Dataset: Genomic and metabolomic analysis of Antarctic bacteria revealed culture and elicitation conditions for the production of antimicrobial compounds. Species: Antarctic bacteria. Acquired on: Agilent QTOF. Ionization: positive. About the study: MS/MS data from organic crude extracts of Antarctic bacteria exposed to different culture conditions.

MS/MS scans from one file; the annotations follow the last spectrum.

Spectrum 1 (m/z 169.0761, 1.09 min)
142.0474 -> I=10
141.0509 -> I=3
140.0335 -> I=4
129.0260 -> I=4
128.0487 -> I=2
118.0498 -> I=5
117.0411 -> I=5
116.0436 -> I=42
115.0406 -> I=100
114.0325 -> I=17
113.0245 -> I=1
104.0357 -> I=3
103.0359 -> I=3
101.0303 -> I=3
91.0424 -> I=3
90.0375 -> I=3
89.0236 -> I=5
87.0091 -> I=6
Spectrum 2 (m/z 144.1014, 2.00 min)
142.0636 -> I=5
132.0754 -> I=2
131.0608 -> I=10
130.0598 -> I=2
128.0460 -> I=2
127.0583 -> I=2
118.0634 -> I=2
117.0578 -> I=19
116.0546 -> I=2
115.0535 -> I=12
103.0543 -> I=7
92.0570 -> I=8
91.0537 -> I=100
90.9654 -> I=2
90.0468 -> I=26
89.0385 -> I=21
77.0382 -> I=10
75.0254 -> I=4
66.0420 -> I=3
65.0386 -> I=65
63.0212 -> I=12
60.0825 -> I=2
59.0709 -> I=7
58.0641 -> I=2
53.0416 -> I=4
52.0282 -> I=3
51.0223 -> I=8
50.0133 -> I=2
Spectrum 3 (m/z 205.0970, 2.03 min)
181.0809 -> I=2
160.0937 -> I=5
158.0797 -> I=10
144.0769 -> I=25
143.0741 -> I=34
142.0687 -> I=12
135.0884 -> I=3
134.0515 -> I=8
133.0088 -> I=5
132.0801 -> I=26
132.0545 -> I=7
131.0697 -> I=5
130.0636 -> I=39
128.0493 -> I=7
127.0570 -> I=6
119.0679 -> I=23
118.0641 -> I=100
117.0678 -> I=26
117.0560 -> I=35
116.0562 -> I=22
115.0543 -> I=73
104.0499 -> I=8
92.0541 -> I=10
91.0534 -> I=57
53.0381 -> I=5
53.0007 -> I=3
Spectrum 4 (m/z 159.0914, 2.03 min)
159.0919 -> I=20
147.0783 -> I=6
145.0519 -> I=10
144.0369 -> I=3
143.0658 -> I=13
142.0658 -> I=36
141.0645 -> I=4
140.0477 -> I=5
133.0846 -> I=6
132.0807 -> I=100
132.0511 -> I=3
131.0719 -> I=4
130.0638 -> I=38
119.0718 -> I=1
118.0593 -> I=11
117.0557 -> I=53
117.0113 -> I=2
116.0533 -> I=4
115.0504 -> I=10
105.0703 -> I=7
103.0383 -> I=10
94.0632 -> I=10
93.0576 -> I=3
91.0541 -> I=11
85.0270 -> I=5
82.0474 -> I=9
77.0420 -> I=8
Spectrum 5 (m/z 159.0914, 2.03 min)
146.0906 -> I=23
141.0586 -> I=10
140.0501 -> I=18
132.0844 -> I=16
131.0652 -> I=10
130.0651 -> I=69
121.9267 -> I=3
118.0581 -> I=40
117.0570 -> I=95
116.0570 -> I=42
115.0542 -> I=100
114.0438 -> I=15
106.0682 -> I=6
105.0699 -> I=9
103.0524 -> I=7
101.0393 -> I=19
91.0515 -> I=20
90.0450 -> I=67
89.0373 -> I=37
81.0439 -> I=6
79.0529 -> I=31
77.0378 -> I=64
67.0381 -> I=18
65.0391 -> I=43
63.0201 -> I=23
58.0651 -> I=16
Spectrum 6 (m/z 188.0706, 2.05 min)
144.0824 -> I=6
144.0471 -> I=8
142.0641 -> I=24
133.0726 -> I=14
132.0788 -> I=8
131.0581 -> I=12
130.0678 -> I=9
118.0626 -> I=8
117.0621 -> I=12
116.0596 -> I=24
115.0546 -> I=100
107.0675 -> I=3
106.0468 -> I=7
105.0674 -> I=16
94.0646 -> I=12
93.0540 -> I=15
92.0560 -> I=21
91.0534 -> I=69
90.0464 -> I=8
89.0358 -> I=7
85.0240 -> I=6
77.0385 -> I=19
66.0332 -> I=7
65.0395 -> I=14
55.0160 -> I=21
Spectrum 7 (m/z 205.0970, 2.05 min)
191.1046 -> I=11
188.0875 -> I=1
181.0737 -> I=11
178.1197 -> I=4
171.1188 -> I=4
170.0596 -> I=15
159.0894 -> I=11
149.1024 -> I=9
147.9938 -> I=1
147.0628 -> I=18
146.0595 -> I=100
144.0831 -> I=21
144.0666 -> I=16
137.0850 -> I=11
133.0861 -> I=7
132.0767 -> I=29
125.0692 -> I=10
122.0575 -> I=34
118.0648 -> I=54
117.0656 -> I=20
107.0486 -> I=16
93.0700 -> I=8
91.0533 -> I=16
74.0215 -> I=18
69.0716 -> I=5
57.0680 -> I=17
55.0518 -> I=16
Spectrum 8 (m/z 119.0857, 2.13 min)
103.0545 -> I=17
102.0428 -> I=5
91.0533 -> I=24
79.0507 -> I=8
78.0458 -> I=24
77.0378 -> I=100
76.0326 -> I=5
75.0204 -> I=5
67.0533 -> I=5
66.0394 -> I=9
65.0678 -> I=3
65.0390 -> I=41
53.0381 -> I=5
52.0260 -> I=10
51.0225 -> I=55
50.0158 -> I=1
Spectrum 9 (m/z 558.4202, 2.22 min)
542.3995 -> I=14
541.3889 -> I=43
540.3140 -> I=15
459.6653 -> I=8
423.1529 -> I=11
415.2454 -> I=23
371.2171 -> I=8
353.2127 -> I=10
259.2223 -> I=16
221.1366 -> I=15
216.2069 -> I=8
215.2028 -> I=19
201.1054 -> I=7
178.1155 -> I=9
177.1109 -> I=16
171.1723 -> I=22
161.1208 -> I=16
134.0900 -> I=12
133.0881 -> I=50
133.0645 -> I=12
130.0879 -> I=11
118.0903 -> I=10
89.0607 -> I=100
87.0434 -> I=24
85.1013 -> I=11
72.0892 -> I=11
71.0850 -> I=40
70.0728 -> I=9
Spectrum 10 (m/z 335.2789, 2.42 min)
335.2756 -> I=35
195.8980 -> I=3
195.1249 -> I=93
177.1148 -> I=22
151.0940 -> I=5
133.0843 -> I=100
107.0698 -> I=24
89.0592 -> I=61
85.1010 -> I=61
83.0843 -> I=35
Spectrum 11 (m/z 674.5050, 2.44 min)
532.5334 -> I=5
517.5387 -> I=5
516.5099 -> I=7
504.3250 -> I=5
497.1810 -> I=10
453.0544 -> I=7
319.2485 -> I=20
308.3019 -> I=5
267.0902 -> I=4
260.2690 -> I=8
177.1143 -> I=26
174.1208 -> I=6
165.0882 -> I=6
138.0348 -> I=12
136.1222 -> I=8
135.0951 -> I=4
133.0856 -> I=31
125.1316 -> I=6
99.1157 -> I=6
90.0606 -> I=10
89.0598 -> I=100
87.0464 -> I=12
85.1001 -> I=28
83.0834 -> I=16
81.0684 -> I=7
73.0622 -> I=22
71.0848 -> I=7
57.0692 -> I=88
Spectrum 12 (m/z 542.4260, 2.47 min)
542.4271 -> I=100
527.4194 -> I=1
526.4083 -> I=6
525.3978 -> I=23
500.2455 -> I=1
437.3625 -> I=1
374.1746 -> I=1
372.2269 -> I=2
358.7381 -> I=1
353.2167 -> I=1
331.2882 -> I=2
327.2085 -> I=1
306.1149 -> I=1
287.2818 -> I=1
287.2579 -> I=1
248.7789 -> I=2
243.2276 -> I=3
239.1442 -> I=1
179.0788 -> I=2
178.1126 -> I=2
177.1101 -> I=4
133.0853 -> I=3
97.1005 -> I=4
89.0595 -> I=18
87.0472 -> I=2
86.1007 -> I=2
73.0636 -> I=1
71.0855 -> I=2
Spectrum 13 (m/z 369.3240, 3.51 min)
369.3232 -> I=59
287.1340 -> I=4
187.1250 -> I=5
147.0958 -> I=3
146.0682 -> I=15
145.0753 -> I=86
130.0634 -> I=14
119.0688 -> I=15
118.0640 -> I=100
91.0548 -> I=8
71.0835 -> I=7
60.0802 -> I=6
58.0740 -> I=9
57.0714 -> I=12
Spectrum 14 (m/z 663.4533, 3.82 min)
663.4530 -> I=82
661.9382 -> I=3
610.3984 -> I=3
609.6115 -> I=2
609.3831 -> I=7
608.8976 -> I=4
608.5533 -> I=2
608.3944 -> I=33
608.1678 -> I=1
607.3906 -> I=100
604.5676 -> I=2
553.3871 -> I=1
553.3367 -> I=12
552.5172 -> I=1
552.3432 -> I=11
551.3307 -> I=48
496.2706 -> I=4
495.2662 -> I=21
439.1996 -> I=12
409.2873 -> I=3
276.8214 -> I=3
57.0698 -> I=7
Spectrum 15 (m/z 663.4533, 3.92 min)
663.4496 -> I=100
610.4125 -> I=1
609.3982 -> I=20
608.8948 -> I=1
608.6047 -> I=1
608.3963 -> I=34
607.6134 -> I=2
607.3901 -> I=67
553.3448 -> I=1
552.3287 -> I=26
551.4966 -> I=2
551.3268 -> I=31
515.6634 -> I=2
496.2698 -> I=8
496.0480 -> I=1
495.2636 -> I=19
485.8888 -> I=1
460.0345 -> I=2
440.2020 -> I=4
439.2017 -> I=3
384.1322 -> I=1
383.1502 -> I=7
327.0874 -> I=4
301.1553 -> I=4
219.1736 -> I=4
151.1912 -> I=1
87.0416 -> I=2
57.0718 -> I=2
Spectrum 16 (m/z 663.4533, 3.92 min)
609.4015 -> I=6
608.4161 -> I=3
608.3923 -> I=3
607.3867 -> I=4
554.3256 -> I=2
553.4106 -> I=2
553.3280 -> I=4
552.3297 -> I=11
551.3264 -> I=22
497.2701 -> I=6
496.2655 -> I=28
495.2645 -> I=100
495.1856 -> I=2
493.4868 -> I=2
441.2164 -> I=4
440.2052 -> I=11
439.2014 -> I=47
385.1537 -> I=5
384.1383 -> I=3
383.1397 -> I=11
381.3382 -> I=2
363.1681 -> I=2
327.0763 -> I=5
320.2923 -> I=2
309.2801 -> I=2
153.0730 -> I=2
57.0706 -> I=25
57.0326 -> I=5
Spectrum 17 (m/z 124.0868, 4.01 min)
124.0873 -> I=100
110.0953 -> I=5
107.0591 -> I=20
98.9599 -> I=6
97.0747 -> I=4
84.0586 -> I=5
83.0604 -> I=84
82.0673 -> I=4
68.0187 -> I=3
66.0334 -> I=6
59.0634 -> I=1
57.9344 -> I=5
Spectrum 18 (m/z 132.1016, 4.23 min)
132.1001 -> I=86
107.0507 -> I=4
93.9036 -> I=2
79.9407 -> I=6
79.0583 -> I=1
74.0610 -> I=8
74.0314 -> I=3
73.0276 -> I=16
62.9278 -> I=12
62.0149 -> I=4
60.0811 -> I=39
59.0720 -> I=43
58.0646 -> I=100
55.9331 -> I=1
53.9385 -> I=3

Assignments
1 (169.0761): C11H9N2+; most likely C11H8N2 as [M+H]+. No structure assigned.
Structure candidates for C11H8N2 [M+H]+, most likely first: Norharman, c1ccc2c(c1)[nH]c1cnccc12, p=37% | 5-Carboline, c1ccc2c(c1)[nH]c1ccncc12, p=5% | Carboline, c1ccc2c(c1)[nH]c1ncccc12, p=4% | N#CC1C2=CC=NC2=CC2=CCC21, p=3% | other, p=51%
2 (144.1014): Composition C7H14NO2+; not identified further.
Peak assignments: 91.0537: C7H7+ | 77.0382: C6H5+ | 65.0386: C5H5+ | 63.0212: C5H3+ | 51.0223: C4H3+
3 (205.0970): C11H13N2O2+; most likely C11H12N2O2 as [M+H]+. No structure assigned.
Structure candidates for C11H12N2O2 [M+H]+, most likely first: Tryptophan, NC(Cc1c[nH]c2ccccc12)C(=O)O, p=30% | other, p=70%
Peak assignments: 132.0801: C9H10N+ | 130.0636: C9H8N+ | 128.0493: C9H6N+ | 118.0641: C8H8N+ | 115.0543: C9H7+ | 104.0499: C7H6N+ | 91.0534: C7H7+ | 53.0381: C4H5+
4 (159.0914): C10H11N2+; most likely C10H10N2 as [M+H]+. No structure assigned.
Structure candidates for C10H10N2 [M+H]+, most likely first: 1,2,3,4-tetrahydropyrrolo[2,3-b]indole, c1ccc2c3c([nH]c2c1)NCC3, p=20% | 4-(1H-pyridin-4-ylidene)-1H-pyridine, C1=CC(=C2C=CNC=C2)C=CN1, p=7% | 3-(aziridin-2-yl)-1H-indole, c1ccc2c(C3CN3)c[nH]c2c1, p=5% | 1,2,3,4-tetrahydropyrrolo[3,4-b]indole, c1ccc2c3c([nH]c2c1)CNC3, p=5% | 2-(1H-indol-3-yl)ethanimine, N=CCc1c[nH]c2ccccc12, p=4% | other, p=59%
Peak assignments: 159.0919: precursor | 142.0658: C10H8N+ | 132.0807: C9H10N+ | 130.0638: C9H8N+ | 105.0703: C8H9+ | 94.0632: C6H8N+ | 91.0541: C7H7+
5 (159.0914): C10H11N2+; most likely C10H10N2 as [M+H]+. No structure assigned.
Peak assignments: 130.0651: C9H8N+ | 115.0542: C9H7+ | 105.0699: C8H9+ | 103.0524: C8H7+ | 101.0393: C8H5+ | 89.0373: C7H5+ | 81.0439: C4H5N2+ | 79.0529: C6H7+ | 77.0378: C6H5+ | 65.0391: C5H5+
6 (188.0706): Composition C11H10NO2+; not identified further.
Peak assignments: 142.0641: C10H8N+ | 132.0788: C9H10N+ | 115.0546: C9H7+ | 91.0534: C7H7+ | 77.0385: C6H5+ | 66.0332: C4H4N+ | 65.0395: C5H5+
7 (205.0970): C11H13N2O2+; most likely C11H12N2O2 as [M+H]+. No structure assigned.
Structure candidates for C11H12N2O2 [M+H]+, most likely first: Tryptophan, NC(Cc1c[nH]c2ccccc12)C(=O)O, p=35% | other, p=65%
Peak assignments: 170.0596: C11H8NO+ | 146.0595: C9H8NO+ | 125.0692: C6H9N2O+ | 118.0648: C8H8N+ | 117.0656: C4H9N2O2+ | 107.0486: C7H7O+ | 93.0700: C7H9+ | 91.0533: C7H7+
8 (119.0857): Composition C9H11+; not identified further.
Peak assignments: 103.0545: C8H7+ | 91.0533: C7H7+ | 77.0378: C6H5+ | 67.0533: C5H7+ | 65.0390: C5H5+ | 53.0381: C4H5+ | 51.0225: C4H3+
9 (558.4202): Composition C27H60NO10+; not identified further. Likely class: Organooxygen compounds.
Peak assignments: 541.3889: C27H57O10+ | 221.1366: C10H21O5+ | 177.1109: C8H17O4+ | 171.1723: C11H23O+ | 133.0645: C9H9O+ | 89.0607: C4H9O2+ | 87.0434: C4H7O2+ | 85.1013: C6H13+ | 71.0850: C5H11+
10 (335.2789): C18H39O5+; most likely C18H38O5 as [M+H]+. No structure assigned.
Structure candidates for C18H38O5 [M+H]+, most likely first: 2-[2-[2-(2-decoxyethoxy)ethoxy]ethoxy]ethanol, CCCCCCCCCCOCCOCCOCCOCCO, p=30% | 2-[2-[2-[2-(3-methylnonoxy)ethoxy]ethoxy]ethoxy]ethanol, CCCCCCC(C)CCOCCOCCOCCOCCO, p=7% | 2-[2-[2-[2-(8-methylnonoxy)ethoxy]ethoxy]ethoxy]ethanol, CC(C)CCCCCCCOCCOCCOCCOCCO, p=6% | 2-[2-[2-[2-(7-methylnonoxy)ethoxy]ethoxy]ethoxy]ethanol, CCC(C)CCCCCCOCCOCCOCCOCCO, p=3% | other, p=54%
Peak assignments: 335.2756: precursor | 107.0698: C4H11O3+ | 85.1010: C6H13+ | 83.0843: C6H11+
11 (674.5050): Composition C33H72NO12+; not identified further.
Peak assignments: 319.2485: C17H35O5+ | 133.0856: C6H13O3+ | 125.1316: C9H17+ | 99.1157: C7H15+ | 89.0598: C4H9O2+ | 85.1001: C6H13+ | 81.0684: C6H9+ | 71.0848: C5H11+ | 57.0692: C4H9+
12 (542.4260): C27H60NO9+; most likely C27H56O9 as [M+NH4]+. No structure assigned. Likely class: Organooxygen compounds.
Structure candidates for C27H56O9 [M+NH4]+, most likely first: CCCCCCCCCCCOCCOCCOCCOCCOCCOCCOCCOCCO, p=47% | other, p=53%
Peak assignments: 542.4271: precursor | 525.3978: C27H57O9+ | 287.2579: C17H35O3+ | 177.1101: C8H17O4+ | 133.0853: C6H13O3+ | 97.1005: C7H13+ | 89.0595: C4H9O2+ | 73.0636: C4H9O+ | 71.0855: C5H11+
13 (369.3240): Composition C25H41N2+; not identified further.
Structure candidates for C25H40N2 [M+H]+, most likely first: CCCCCCCCCCCCCCCCN=Cc1c[nH]c2ccccc12 (in silico), p=10% | other, p=90%
Peak assignments: 369.3232: precursor | 145.0753: C9H9N2+ | 130.0634: C9H8N+ | 118.0640: C8H8N+ | 91.0548: C7H7+ | 60.0802: C3H10N+
14 (663.4533): Formula C42H63O4P, ion [M+H]+. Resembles Tris(2,4-di-tert-butylphenyl)phosphate (CC(C)(C)c1ccc(OP(=O)(Oc2ccc(C(C)(C)C)cc2C(C)(C)C)Oc2ccc(C(C)(C)C)cc2C(C)(C)C)c(C(C)(C)C)c1) but not peak for peak; possibly an isomer.
Peak assignments: 663.4530: precursor | 607.3906: C38H56O4P+ | 551.3307: C34H48O4P+ | 495.2662: C30H40O4P+ | 439.1996: C26H32O4P+
15 (663.4533): C42H63O4P, [M+H]+: Tris(2,4-di-tert-butylphenyl)phosphate or an isomer (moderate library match). c1c(C(C)(C)C)ccc(OP(=O)(Oc2ccc(C(C)(C)C)cc2C(C)(C)C)Oc2ccc(C(C)(C)C)cc2C(C)(C)C)c1C(C)(C)C.
Peak assignments: 663.4496: precursor | 607.3901: C38H56O4P+ | 551.3268: C34H48O4P+ | 495.2636: C30H40O4P+ | 439.2017: C26H32O4P+
16 (663.4533): [M+H]+ of C42H63O4P. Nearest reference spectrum Tris(2,4-di-tert-butylphenyl)phosphate, CC(C)(C)c1ccc(OP(=O)(Oc2ccc(C(C)(C)C)cc2C(C)(C)C)Oc2ccc(C(C)(C)C)cc2C(C)(C)C)c(C(C)(C)C)c1; the fit is partial, so an isomer is as likely.
Peak assignments: 609.4015: C38H58O4P+ | 607.3867: C38H56O4P+ | 551.3264: C34H48O4P+ | 495.2645: C30H40O4P+ | 439.2014: C26H32O4P+ | 383.1397: C22H24O4P+
17 (124.0868): Composition C6H10N3+; not identified further.
Peak assignments: 124.0873: precursor | 107.0591: C6H7N2+ | 97.0747: C5H9N2+ | 83.0604: C4H7N2+ | 66.0334: C4H4N+
18 (132.1016): Composition C6H14NO2+; not identified further.
Structure candidates for C6H13NO2 [M+H]+, most likely first: Beta-alanine betaine, C[N+](C)(C)CCC(=O)[O-], p=52% | other, p=48%
Peak assignments: 132.1001: precursor | 74.0610: C3H8NO+ | 73.0276: C3H5O2+ | 60.0811: C3H10N+ | 58.0646: C3H8N+
